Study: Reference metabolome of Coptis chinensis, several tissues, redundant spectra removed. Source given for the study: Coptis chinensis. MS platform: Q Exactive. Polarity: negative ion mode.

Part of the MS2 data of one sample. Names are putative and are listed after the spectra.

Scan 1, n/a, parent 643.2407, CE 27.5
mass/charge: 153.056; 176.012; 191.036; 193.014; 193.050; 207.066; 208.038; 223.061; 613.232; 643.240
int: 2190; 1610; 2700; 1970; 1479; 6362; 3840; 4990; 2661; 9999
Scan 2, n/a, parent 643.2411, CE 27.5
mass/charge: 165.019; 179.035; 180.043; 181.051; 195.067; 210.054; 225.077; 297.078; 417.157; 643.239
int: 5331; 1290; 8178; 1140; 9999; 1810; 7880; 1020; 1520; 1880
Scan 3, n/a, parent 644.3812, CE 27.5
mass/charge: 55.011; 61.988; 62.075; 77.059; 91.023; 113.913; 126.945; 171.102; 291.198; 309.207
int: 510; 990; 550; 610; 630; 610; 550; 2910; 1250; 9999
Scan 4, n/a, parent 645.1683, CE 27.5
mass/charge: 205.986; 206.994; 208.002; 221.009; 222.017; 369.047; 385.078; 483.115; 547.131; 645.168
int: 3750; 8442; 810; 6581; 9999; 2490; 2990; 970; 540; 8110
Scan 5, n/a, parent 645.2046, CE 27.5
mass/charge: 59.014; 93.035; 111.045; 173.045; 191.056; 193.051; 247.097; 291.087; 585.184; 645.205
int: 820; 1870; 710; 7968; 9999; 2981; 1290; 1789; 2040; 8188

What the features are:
1 (643.2407): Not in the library, but it fragments like HDPP-syringaresinol (COc1cc(C(=O)C(CO)Oc2c(OC)cc(C3OCC4C(c5cc(OC)c(O)c(OC)c5)OCC34)cc2OC)cc(OC)c1O) offset by +2.0157 = +H2. That gives C33H40O13 ([M-H]-). Treat the relationship as a lead only.
Peaks: 643.240 C33H39O13- precursor | 223.061 C11H11O5- | 208.038 C10H8O5-• | 207.066 C11H11O4- | 193.050 C10H9O4- | 193.014 C9H5O5- | 191.036 C10H7O4- | 153.056 C8H9O3-
2 (643.2411): Ion C33H39O13-, likely [M-H]- of C33H40O13; structure open.
Peaks: 643.239 C33H39O13- precursor | 417.157 C22H25O8- | 297.078 C17H13O5- | 225.077 C11H13O5- | 210.054 C10H10O5-• | 195.067 C10H11O4- | 181.051 C9H9O4- | 180.043 C9H8O4-• | 179.035 C9H7O4- | 165.019 C8H5O4-
Candidates for C33H40O13 [M-H]-, with the chance of each: COc1cc(C(O)C(CO)Oc2c(OC)cc(C3OCC4C(c5cc(OC)c(O)c(OC)c5)OCC34)cc2OC)cc(OC)c1O, p=0.28 | COc1cc(C2OCC3C(c4cc(OC)c(OC(CO)C(O)c5ccc(OC)c(O)c5OC)c(OC)c4)OCC23)cc(OC)c1O, p=0.12 | other, p=0.60
3 (644.3812): No annotation.
4 (645.1683): Formula only (level 4): C27H34O18, [M-H]-.
Peaks: 645.168 C27H33O18- precursor | 547.131 C22H27O16- loss of C5H6O2 | 483.115 C21H23O13- loss of C6H10O5 | 385.078 C16H17O11- | 369.047 C15H13O11- | 222.017 C10H6O6-•
5 (645.2046): Composition C28H37O17-; not identified further. Class: Organooxygen compounds.
Peaks: 645.205 C28H37O17- precursor | 585.184 C26H33O15- loss of C2H4O2 | 291.087 C15H15O6- | 247.097 C14H15O4- | 193.051 C10H9O4- | 191.056 C7H11O6- | 173.045 C7H9O5- | 111.045 C6H7O2- | 93.035 C6H5O- | 59.014 C2H3O2-
